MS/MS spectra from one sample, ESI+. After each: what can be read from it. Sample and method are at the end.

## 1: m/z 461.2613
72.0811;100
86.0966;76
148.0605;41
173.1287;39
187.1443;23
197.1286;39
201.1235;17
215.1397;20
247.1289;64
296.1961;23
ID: C20H37N4O8+; most likely C20H36N4O8 as [M+H]+. No structure assigned. Likely class: Polypeptides. (p = 1.00). RT 1.6 min.
Annotated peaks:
  296.1961 C15H26N3O3+ (C5H11NO5 lost)
  247.1289 C10H19N2O5+
  215.1397 C10H19N2O3+
  201.1235 C9H17N2O3+
  197.1286 C10H17N2O2+
  187.1443 C9H19N2O2+
  173.1287 C8H17N2O2+
  148.0605 C5H10NO4+
  86.0966 C5H12N+
  72.0811 C4H10N+
Possible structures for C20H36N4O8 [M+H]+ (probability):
  CC(C)CC(N)C(=O)NC(C(=O)NC(C(=O)NC(CCC(=O)O)C(=O)O)C(C)C)C(C)O (in silico), p=0.07
  CCC(C)C(N)C(=O)NC(C(=O)NC(C(=O)NC(CCC(=O)O)C(=O)O)C(C)C)C(C)O (in silico), p=0.04
  something else, p=0.89

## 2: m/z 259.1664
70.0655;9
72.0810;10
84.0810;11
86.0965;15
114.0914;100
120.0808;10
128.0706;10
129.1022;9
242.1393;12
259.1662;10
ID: Composition C12H23N2O4+; not identified further. Likely class: Fatty Acyls. (p = 1.00). RT 1.5 min.
Annotated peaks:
  259.1662 C12H23N2O4+ precursor
  242.1393 C12H20NO4+ (NH3 lost)
  129.1022 C6H13N2O+ (C6H10O3 lost)
  128.0706 C6H10NO2+ (C6H13NO2 lost)
  120.0808 C8H10N+ (C4H13NO4 lost)
  114.0914 C6H12NO+ (C6H11NO3 lost)
  86.0965 C5H12N+ (C7H11NO4 lost)
  84.0810 C5H10N+ (C7H13NO4 lost)
  72.0810 C4H10N+ (C8H13NO4 lost)
  70.0655 C4H8N+ (C8H15NO4 lost)

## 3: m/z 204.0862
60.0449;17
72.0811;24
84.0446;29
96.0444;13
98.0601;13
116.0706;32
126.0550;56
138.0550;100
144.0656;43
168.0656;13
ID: Composition C8H14NO5+; not identified further. Likely class: Organooxygen compounds. Possibly formed in the source. (p = 1.00). RT 0.3 min.
Annotated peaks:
  168.0656 C8H10NO3+ (2 H2O lost)
  144.0656 C6H10NO3+ (C2H4O2 lost)
  138.0550 C7H8NO2+ (CH6O3 lost)
  126.0550 C6H8NO2+ (C2H6O3 lost)
  116.0706 C5H10NO2+ (C3H4O3 lost)
  98.0601 C5H8NO+ (C3H6O4 lost)
  96.0444 C5H6NO+ (C3H8O4 lost)
  84.0446 C4H6NO+ (C4H8O4 lost)
  72.0811 C4H10N+ (C4H4O5 lost)
  60.0449 C2H6NO+ (C6H8O4 lost)

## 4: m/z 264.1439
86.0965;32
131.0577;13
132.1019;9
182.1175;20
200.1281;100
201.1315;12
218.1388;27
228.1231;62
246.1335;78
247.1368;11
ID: Level 3: related to the [M+H]+ ion of a known compound, CC(C)CC(NC(C=O)C(O)C(O)C(O)CO)C(=O)O, with -CH2O (-30.0106 Da). (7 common, 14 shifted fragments) So [M+H]+ of C11H21NO6. Treat the relationship as a lead only. RT 0.4 min.
Annotated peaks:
  246.1335 C11H20NO5+ (H2O lost)
  228.1231 C11H18NO4+ (2 H2O lost)
  218.1388 C10H20NO4+ (CH2O2 lost)
  200.1281 C10H18NO3+ (CH2O2 + H2O lost)
  182.1175 C10H16NO2+ (CH6O4 lost)
  132.1019 C6H14NO2+ (C5H8O4 lost)
  86.0965 C5H12N+ (C6H10O6 lost)

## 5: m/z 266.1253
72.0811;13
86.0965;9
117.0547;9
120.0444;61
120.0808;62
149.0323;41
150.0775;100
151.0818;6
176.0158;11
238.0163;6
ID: C11H16N5O3+; most likely C11H15N5O3 as [M+H]+. No structure assigned. Likely class: Purine nucleosides. (p = 0.94). RT 0.5 min.
Annotated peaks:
  150.0775 C6H8N5+ (C5H8O3 lost)
  149.0323 C5H3N5O+•
  120.0808 C8H10N+ (C3H6N4O3 lost)
  120.0444 C7H6NO+ (C4H10N4O2 lost)
  117.0547 C5H9O3+ (C6H7N5 lost)
  86.0965 C5H12N+ (C6H4N4O3 lost)
  72.0811 C4H10N+ (C7H6N4O3 lost)

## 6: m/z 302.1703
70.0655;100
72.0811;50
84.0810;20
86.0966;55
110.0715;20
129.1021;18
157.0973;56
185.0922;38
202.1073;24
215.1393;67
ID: C13H24N3O5+; most likely C13H23N3O5 as [M+H]+. No structure assigned. Likely class: Carboxylic acids and derivatives. (p = 0.95). RT 0.5 min.
Annotated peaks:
  215.1393 C10H19N2O3+ (C3H5NO2 lost)
  202.1073 C9H16NO4+ (C4H8N2O lost)
  185.0922 C8H13N2O3+ (C5H11NO2 lost)
  157.0973 C7H13N2O2+ (C6H11NO3 lost)
  129.1021 C6H13N2O+ (C7H11NO4 lost)
  110.0715 C5H8N3+ (C8H16O5 lost)
  86.0966 C5H12N+
  84.0810 C5H10N+
  72.0811 C4H10N+
  70.0655 C4H8N+
Possible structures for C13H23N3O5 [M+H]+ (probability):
  Ser-Pro-Val, CC(C)C(NC(=O)C1CCCN1C(=O)C(N)CO)C(=O)O, p=0.15
  Ser-Val-Pro, CC(C)C(NC(=O)C(N)CO)C(=O)N1CCCC1C(=O)O, p=0.10
  Pro-Ser-Val, CC(C)C(NC(=O)C(CO)NC(=O)C1CCCN1)C(=O)O, p=0.07
  something else, p=0.68

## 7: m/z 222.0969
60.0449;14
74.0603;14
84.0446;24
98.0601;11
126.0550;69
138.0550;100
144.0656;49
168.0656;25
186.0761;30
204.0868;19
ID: N-acetylglucosamine, C8H15NO6, [M+H]+, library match (level 2). SMILES C(C)(O)=NC1C(O)OC(CO)C(O)C1O Alternative with the same formula: N-Acetyl-D-Mannosamine (CC(=O)NC(C=O)C(O)C(O)C(O)CO). RT 0.3 min.
Annotated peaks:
  204.0868 C8H14NO5+ (H2O lost)
  186.0761 C8H12NO4+ (2 H2O lost)
  168.0656 C8H10NO3+ (3 H2O lost)
  144.0656 C6H10NO3+ (C2H6O3 lost)
  138.0550 C7H8NO2+ (CH8O4 lost)
  126.0550 C6H8NO2+ (C2H8O4 lost)
  98.0601 C5H8NO+ (C3H8O5 lost)
  84.0446 C4H6NO+ (C4H10O5 lost)
  60.0449 C2H6NO+ (C6H10O5 lost)

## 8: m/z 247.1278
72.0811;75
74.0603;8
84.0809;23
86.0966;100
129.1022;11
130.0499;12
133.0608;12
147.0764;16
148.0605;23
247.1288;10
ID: C10H19N2O5+; most likely C10H18N2O5 as [M+H]+. No structure assigned. Likely class: Carboxylic acids and derivatives. (p = 0.95). RT 0.3 min.
Annotated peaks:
  247.1288 C10H19N2O5+ precursor
  148.0605 C5H10NO4+ (C5H9NO lost)
  147.0764 C5H11N2O3+ (C5H8O2 lost)
  133.0608 C4H9N2O3+ (C6H10O2 lost)
  130.0499 C5H8NO3+ (C5H11NO2 lost)
  129.1022 C6H13N2O+ (C4H6O4 lost)
  86.0966 C5H12N+ (C5H7NO5 lost)
  84.0809 C5H10N+ (C5H9NO5 lost)
  74.0603 C3H8NO+ (C7H11NO4 lost)
  72.0811 C4H10N+ (C6H9NO5 lost)
Possible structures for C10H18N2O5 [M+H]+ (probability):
  Val-Glu, CC(C)C(N)C(=O)NC(CCC(=O)O)C(=O)O, p=0.16
  something else, p=0.84

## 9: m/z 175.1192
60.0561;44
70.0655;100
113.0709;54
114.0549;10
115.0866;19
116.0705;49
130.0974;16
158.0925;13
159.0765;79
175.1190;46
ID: Composition C6H15N4O2+; not identified further. Possibly formed in the source. (p = 1.00). RT 0.3 min.
Annotated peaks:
  175.1190 C6H15N4O2+ precursor
  158.0925 C6H12N3O2+ (NH3 lost)
  130.0974 C5H12N3O+ (CH3NO lost)
  116.0705 C5H10NO2+ (CH5N3 lost)
  115.0866 C5H11N2O+ (CH4N2O lost)
  114.0549 C5H8NO2+ (CH7N3 lost)
  113.0709 C5H9N2O+ (CH6N2O lost)
  70.0655 C4H8N+ (C2H7N3O2 lost)

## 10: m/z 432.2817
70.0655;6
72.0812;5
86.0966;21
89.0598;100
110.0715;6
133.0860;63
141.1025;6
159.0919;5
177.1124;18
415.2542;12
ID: Composition C18H42NO10+; not identified further. Likely class: Organooxygen compounds. (p = 1.00). RT 2.1 min.
Annotated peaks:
  415.2542 C18H39O10+ (NH3 lost)
  177.1124 C8H17O4+
  133.0860 C6H13O3+
  89.0598 C4H9O2+

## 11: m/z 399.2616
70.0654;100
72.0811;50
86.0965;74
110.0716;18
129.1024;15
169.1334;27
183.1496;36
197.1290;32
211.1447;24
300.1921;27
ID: C19H35N4O5+; most likely C19H34N4O5 as [M+H]+. No structure assigned. Likely class: Polypeptides. (p = 0.97). RT 1.7 min.
Annotated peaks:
  300.1921 C14H26N3O4+ (C5H9NO lost)
  211.1447 C11H19N2O2+ (C8H16N2O3 lost)
  197.1290 C10H17N2O2+
  183.1496 C10H19N2O+
  169.1334 C9H17N2O+
  129.1024 C6H13N2O+
  110.0716 C5H8N3+
  86.0965 C5H12N+
  72.0811 C4H10N+
  70.0654 C4H8N+

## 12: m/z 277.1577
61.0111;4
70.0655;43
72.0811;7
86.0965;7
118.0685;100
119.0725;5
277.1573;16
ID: Level 3: related to the [M+H]+ ion of Met-Leu, CSCCC(N)C(=O)NC(CC(C)C)C(=O)O, with +CH2 (+14.0157 Da). (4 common, 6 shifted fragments) Likely C12H24N2O3S, observed as [M+H]+. Suggests one more CH2 (methylated form or homolog). RT 1.8 min.
Annotated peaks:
  277.1573 C12H25N2O3S+ precursor
  118.0685 C5H12NS+ (C7H13NO3 lost)
  86.0965 C5H12N+ (C7H13NO3S lost)
  70.0655 C4H8N+
  61.0111 C2H5S+

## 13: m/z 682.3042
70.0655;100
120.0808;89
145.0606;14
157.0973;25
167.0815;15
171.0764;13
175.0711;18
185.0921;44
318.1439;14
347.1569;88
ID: C29H44N7O12+; most likely C29H43N7O12 as [M+H]+. No structure assigned. (p = 0.90). RT 1.7 min.
Annotated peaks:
  318.1439 C16H20N3O4+
  185.0921 C8H13N2O3+
  175.0711 C6H11N2O4+
  171.0764 C7H11N2O3+
  167.0815 C8H11N2O2+
  157.0973 C7H13N2O2+
  145.0606 C5H9N2O3+
  120.0808 C8H10N+
  70.0655 C4H8N+
Possible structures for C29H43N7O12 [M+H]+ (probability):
  CC(O)C(NC(=O)C(N)CO)C(=O)NC(Cc1ccccc1)C(=O)N1CCCC1C(=O)NC(CO)C(=O)NC(CO)C(=O)NCC(=O)O (in silico), p=0.14
  CC(O)C(N)C(=O)NC(CO)C(=O)NC(Cc1ccccc1)C(=O)N1CCCC1C(=O)NC(CO)C(=O)NC(CO)C(=O)NCC(=O)O (in silico), p=0.03
  something else, p=0.83

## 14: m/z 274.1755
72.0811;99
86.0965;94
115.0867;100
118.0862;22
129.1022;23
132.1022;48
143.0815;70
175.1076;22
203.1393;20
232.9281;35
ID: C12H24N3O4+; most likely C12H23N3O4 as [M+H]+. No structure assigned. (p = 0.97). RT 1.0 min.
Annotated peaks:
  203.1393 C9H19N2O3+ (C3H5NO lost)
  175.1076 C7H15N2O3+ (C5H9NO lost)
  143.0815 C6H11N2O2+ (C6H13NO2 lost)
  132.1022 C6H14NO2+ (C6H10N2O2 lost)
  129.1022 C6H13N2O+ (C6H11NO3 lost)
  118.0862 C5H12NO2+ (C7H12N2O2 lost)
  115.0867 C5H11N2O+ (C7H13NO3 lost)
  86.0965 C5H12N+ (C7H12N2O4 lost)
  72.0811 C4H10N+

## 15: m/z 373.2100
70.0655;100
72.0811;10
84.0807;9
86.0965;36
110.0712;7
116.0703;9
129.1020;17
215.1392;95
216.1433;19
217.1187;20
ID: C16H29N4O6+; most likely C16H28N4O6 as [M+H]+. No structure assigned. Likely class: Polypeptides. (p = 0.97). RT 0.6 min.
Annotated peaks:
  217.1187 C9H17N2O4+ (C7H12N2O2 lost)
  215.1392 C10H19N2O3+ (C6H10N2O3 lost)
  129.1020 C6H13N2O+
  116.0703 C5H10NO2+
  110.0712 C5H8N3+
  86.0965 C5H12N+
  84.0807 C5H10N+
  72.0811 C4H10N+
  70.0655 C4H8N+
Possible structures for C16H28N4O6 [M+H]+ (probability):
  CC(NC(=O)C(N)CO)C(=O)N1CCCC1C(=O)NC(C(=O)O)C(C)C (in silico), p=0.06
  CC(N)C(=O)NC(CO)C(=O)N1CCCC1C(=O)NC(C(=O)O)C(C)C (in silico), p=0.06
  something else, p=0.88

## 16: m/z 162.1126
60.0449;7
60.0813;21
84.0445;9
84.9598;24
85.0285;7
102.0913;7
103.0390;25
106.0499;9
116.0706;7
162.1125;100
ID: Composition C7H16NO3+; not identified further. (p = 1.00). RT 0.3 min.
Annotated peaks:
  162.1125 C7H16NO3+ precursor
  116.0706 C5H10NO2+ (C2H6O lost)
  106.0499 C3H8NO3+ (C4H8 lost)
  103.0390 C4H7O3+ (C3H9N lost)
  102.0913 C5H12NO+ (C2H4O2 lost)
  85.0285 C4H5O2+ (C3H11NO lost)
  84.0445 C4H6NO+ (C3H10O2 lost)
  60.0813 C3H10N+ (C4H6O3 lost)
  60.0449 C2H6NO+ (C5H10O2 lost)

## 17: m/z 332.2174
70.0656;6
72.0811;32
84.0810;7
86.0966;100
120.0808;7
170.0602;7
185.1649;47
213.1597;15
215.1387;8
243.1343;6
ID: C15H30N3O5+; most likely C15H29N3O5 as [M+H]+. No structure assigned. (p = 0.97). RT 0.7 min.
Annotated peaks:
  243.1343 C11H19N2O4+ (C4H11NO lost)
  215.1387 C10H19N2O3+ (C5H11NO2 lost)
  213.1597 C11H21N2O2+ (C4H9NO3 lost)
  185.1649 C10H21N2O+ (C5H9NO4 lost)
  170.0602 C11H8NO+ (C4H22N2O4 lost)
  120.0808 C8H10N+
  86.0966 C5H12N+
  84.0810 C5H10N+
  72.0811 C4H10N+
  70.0656 C4H8N+
Possible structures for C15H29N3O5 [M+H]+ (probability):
  Leu-Val-Thr, CC(C)CC(N)C(=O)NC(C(=O)NC(C(=O)O)C(C)O)C(C)C, p=0.09
  Ile-Val-Thr, CCC(C)C(N)C(=O)NC(C(=O)NC(C(=O)O)C(C)O)C(C)C, p=0.03
  something else, p=0.88

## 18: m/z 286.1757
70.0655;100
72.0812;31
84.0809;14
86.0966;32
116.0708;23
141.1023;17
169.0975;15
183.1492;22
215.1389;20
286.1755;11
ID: C13H24N3O4+; most likely C13H23N3O4 as [M+H]+. No structure assigned. (p = 0.97). RT 0.6 min.
Annotated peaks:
  286.1755 C13H24N3O4+ precursor
  215.1389 C10H19N2O3+ (C3H5NO lost)
  183.1492 C10H19N2O+ (C3H5NO3 lost)
  169.0975 C8H13N2O2+ (C5H11NO2 lost)
  141.1023 C7H13N2O+ (C6H11NO3 lost)
  116.0708 C5H10NO2+ (C8H14N2O2 lost)
  86.0966 C5H12N+
  84.0809 C5H10N+
  72.0812 C4H10N+
  70.0655 C4H8N+
Possible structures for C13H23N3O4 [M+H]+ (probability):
  Ala-Val-Pro, CC(N)C(=O)NC(C(=O)N1CCCC1C(=O)O)C(C)C, p=0.30
  something else, p=0.70

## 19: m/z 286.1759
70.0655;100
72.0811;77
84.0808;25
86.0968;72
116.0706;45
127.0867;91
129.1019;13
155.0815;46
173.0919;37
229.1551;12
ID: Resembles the [M+H]+ spectrum of diprotin A (CCC(C)C(N)C(=O)N1CCCC1C(=O)NC(C(=O)O)C(C)CC, m/z 342.2387); the precursor differs by -C4H8. (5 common, 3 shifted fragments) Formula C13H23N3O4, [M+H]+. The link is tentative. RT 1.1 min.
Annotated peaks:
  229.1551 C11H21N2O3+ (C2H3NO lost)
  173.0919 C7H13N2O3+ (C6H11NO lost)
  155.0815 C7H11N2O2+ (C6H13NO2 lost)
  129.1019 C6H13N2O+ (C7H11NO3 lost)
  127.0867 C6H11N2O+ (C7H13NO3 lost)
  116.0706 C5H10NO2+ (C8H14N2O2 lost)
  86.0968 C5H12N+
  84.0808 C5H10N+
  72.0811 C4H10N+
  70.0655 C4H8N+

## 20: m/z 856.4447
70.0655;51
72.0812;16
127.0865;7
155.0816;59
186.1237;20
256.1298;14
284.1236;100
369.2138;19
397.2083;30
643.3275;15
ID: C37H62N9O14+; most likely C37H61N9O14 as [M+H]+. No structure assigned. (p = 0.95). RT 2.2 min.
Annotated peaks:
  284.1236 C12H18N3O5+
  186.1237 C8H16N3O2+
  155.0816 C7H11N2O2+
  127.0865 C6H11N2O+
  72.0812 C4H10N+
  70.0655 C4H8N+

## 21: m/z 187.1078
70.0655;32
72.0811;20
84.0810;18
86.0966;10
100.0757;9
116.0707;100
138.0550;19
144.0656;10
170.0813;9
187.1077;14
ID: C8H15N2O3+; most likely C8H14N2O3 as [M+H]+. No structure assigned. Likely class: Carboxylic acids and derivatives. (p = 0.94). RT 0.3 min.
Annotated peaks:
  187.1077 C8H15N2O3+ precursor
  170.0813 C8H12NO3+ (NH3 lost)
  144.0656 C6H10NO3+ (C2H5N lost)
  138.0550 C7H8NO2+ (CH7NO lost)
  116.0707 C5H10NO2+ (C3H5NO lost)
  100.0757 C5H10NO+ (C3H5NO2 lost)
  86.0966 C5H12N+ (C3H3NO3 lost)
  84.0810 C5H10N+ (C3H5NO3 lost)
  72.0811 C4H10N+ (C4H5NO3 lost)
  70.0655 C4H8N+ (C4H7NO3 lost)
Possible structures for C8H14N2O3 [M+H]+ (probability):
  Alanyl-proline, CC(N)C(=O)N1CCCC1C(=O)O, p=0.47
  1-[2-(methylamino)acetyl]pyrrolidine-2-carboxylic acid, CNCC(=O)N1CCCC1C(=O)O, p=0.04
  something else, p=0.49

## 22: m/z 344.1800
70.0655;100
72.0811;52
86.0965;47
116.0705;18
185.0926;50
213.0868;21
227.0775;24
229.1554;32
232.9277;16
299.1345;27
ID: C15H26N3O6+; most likely C15H25N3O6 as [M+H]+. No structure assigned. (p = 0.91). RT 1.2 min.
Annotated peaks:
  229.1554 C11H21N2O3+ (C4H5NO3 lost)
  227.0775 C10H13NO5+•
  213.0868 C9H13N2O4+ (C6H13NO2 lost)
  185.0926 C8H13N2O3+ (C7H13NO3 lost)
  116.0705 C5H10NO2+
  86.0965 C5H12N+
  72.0811 C4H10N+
  70.0655 C4H8N+

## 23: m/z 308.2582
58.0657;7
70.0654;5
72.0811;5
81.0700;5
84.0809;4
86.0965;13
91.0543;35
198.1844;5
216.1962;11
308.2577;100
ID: Composition C19H34NO2+; not identified further. (p = 0.92). RT 2.3 min.
Annotated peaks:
  308.2577 C19H34NO2+ precursor
  216.1962 C12H26NO2+ (C7H8 lost)
  198.1844 C12H24NO+ (C7H10O lost)
  91.0543 C7H7+
  86.0965 C5H12N+
  84.0809 C5H10N+
  81.0700 C6H9+
  72.0811 C4H10N+
  70.0654 C4H8N+
  58.0657 C3H8N+

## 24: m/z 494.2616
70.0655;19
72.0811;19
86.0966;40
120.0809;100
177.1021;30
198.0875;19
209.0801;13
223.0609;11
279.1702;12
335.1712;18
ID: C23H36N5O7+; most likely C23H35N5O7 as [M+H]+. No structure assigned. Likely class: Polypeptides. (p = 0.96). RT 2.5 min.
Annotated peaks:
  335.1712 C16H23N4O4+ (C7H13NO3 lost)
  279.1702 C15H23N2O3+
  209.0801 C11H13O4+
  198.0875 C8H12N3O3+
  177.1021 C10H13N2O+
  120.0809 C8H10N+
  86.0966 C5H12N+
  72.0811 C4H10N+
  70.0655 C4H8N+

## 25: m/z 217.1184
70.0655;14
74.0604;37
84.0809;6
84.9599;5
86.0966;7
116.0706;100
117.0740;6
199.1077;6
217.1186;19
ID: Putatively H-thr-pro-oh (C9H16N2O4, [M+H]+): CC(O)C(N)C(=O)N1CCCC1C(=O)O Regioisomers cannot be ruled out by MS2. Compound class: Carboxylic acids and derivatives. RT 0.4 min.
Annotated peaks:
  217.1186 C9H17N2O4+ precursor
  199.1077 C9H15N2O3+ (H2O lost)
  116.0706 C5H10NO2+ from *N1CCCC1C(=O)O
  86.0966 C5H12N+ (C4H5NO4 lost)
  84.0809 C5H10N+ (C4H7NO4 lost)
  74.0604 C3H8NO+ (C6H9NO3 lost)
  70.0655 C4H8N+ pyrrolinium (proline/pyrrolidine immonium)

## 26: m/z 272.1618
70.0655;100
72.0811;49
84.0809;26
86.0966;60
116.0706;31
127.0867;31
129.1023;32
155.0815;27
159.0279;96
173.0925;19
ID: C12H22N3O4+; most likely C12H21N3O4 as [M+H]+. No structure assigned. (p = 0.94). RT 0.6 min.
Annotated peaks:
  173.0925 C7H13N2O3+ (C5H9NO lost)
  159.0279 C4H5N3O4+•
  155.0815 C7H11N2O2+ (C5H11NO2 lost)
  129.1023 C6H13N2O+ (C6H9NO3 lost)
  127.0867 C6H11N2O+ (C6H11NO3 lost)
  116.0706 C5H10NO2+ (C7H12N2O2 lost)
  86.0966 C5H12N+ (C7H10N2O4 lost)
  84.0809 C5H10N+ (C7H12N2O4 lost)
  72.0811 C4H10N+
  70.0655 C4H8N+
Possible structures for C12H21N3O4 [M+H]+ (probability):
  Gly-Pro-Val, CC(C)C(NC(=O)C1CCCN1C(=O)CN)C(=O)O, p=0.13
  something else, p=0.87

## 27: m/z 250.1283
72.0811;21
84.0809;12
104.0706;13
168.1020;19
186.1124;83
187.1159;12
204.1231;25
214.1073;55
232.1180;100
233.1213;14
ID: C10H20NO6+; most likely C10H19NO6 as [M+H]+. No structure assigned. Likely class: Carboxylic acids and derivatives. (p = 0.98). RT 0.3 min.
Annotated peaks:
  232.1180 C10H18NO5+ (H2O lost)
  214.1073 C10H16NO4+ (2 H2O lost)
  204.1231 C9H18NO4+ (CH2O2 lost)
  186.1124 C9H16NO3+ (CH2O2 + H2O lost)
  168.1020 C9H14NO2+ (CH6O4 lost)
  104.0706 C4H10NO2+ (C6H10O4 lost)
  84.0809 C5H10N+ (C5H10O6 lost)
  72.0811 C4H10N+ (C6H10O6 lost)
Possible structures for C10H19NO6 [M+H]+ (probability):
  CC(C)C(NCC1(O)OCC(O)C1O)C(=O)O (in silico), p=0.14
  CC(C)C(NCC(=O)C(O)C(O)CO)C(=O)O, p=0.13
  O=C(O)CCCCNCC1(O)OCC(O)C1O, p=0.04
  something else, p=0.69

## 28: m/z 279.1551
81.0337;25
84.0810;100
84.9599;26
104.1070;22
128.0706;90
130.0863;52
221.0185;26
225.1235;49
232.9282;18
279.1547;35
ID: C11H23N2O6+; most likely C11H22N2O6 as [M+H]+. No structure assigned. Likely class: Carboxylic acids and derivatives. (p = 0.96). RT 0.2 min.
Annotated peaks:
  279.1547 C11H23N2O6+ precursor
  225.1235 C11H17N2O3+ (3 H2O lost)
  130.0863 C6H12NO2+ (C5H11NO4 lost)
  128.0706 C6H10NO2+ (C5H13NO4 lost)
  104.1070 C5H14NO+ (C6H9NO5 lost)
  84.0810 C5H10N+ (C6H13NO6 lost)
  81.0337 C5H5O+ (C6H18N2O5 lost)
Possible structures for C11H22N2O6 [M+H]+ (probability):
  NC(CCCCNCC(=O)C(O)C(O)CO)C(=O)O, p=0.40
  NC(CCCCNCC1(O)OCC(O)C1O)C(=O)O, p=0.23
  something else, p=0.37

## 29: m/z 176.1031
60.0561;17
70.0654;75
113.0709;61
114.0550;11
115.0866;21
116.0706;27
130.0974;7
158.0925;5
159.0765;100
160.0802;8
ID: C6H13N3O3, seen as [M+H]+. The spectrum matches Citrulline, N=C(O)NCCCC(N)C(=O)O (MSI level 2). Regioisomers cannot be ruled out by MS2. Compound class: Carboxylic acids and derivatives. RT 0.3 min.
Annotated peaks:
  159.0765 C6H11N2O3+ (NH3 lost)
  130.0974 C5H12N3O+ (CH2O2 lost)
  116.0706 C5H10NO2+ from *CCCC(N)C(=O)O
  115.0866 C5H11N2O+ (CH3NO2 lost)
  114.0550 C5H8NO2+ (CH6N2O lost)
  113.0709 C5H9N2O+ (CH5NO2 lost)
  70.0654 C4H8N+ (C2H6N2O3 lost)

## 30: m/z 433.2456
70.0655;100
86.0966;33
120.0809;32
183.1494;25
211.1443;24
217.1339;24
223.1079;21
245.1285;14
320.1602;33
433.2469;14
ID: C22H33N4O5+; most likely C22H32N4O5 as [M+H]+. No structure assigned. Likely class: Polypeptides. (p = 1.00). RT 2.5 min.
Annotated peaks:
  433.2469 C22H33N4O5+ precursor
  320.1602 C16H22N3O4+ (C6H11NO lost)
  245.1285 C14H17N2O2+ (C8H16N2O3 lost)
  223.1079 C11H15N2O3+
  217.1339 C13H17N2O+
  211.1443 C11H19N2O2+
  183.1494 C10H19N2O+
  120.0809 C8H10N+
  86.0966 C5H12N+
  70.0655 C4H8N+
Possible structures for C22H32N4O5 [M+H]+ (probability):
  CCC(C)C(N)C(=O)N1CCCC1C(=O)NC(Cc1ccccc1)C(=O)NCC(=O)O (in silico), p=0.13
  CC(C)CC(N)C(=O)N1CCCC1C(=O)NC(Cc1ccccc1)C(=O)NCC(=O)O (in silico), p=0.07
  something else, p=0.80

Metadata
Sample origin: Mus musculus
MS platform: Q Exactive
Preparation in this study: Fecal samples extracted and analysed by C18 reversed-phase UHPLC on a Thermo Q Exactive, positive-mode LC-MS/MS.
Material: feces
Latitude and longitude as deposited: 42.06 N, 87.67 W
Strain: C57BL/6N
Medium: high-fat diet
Treatment: control (no sleep disruption)
Method: C18 RP UHPLC, Q Exactive, positive mode
Time: day 4 of sleep disruption
Title: ONR MouseStudy
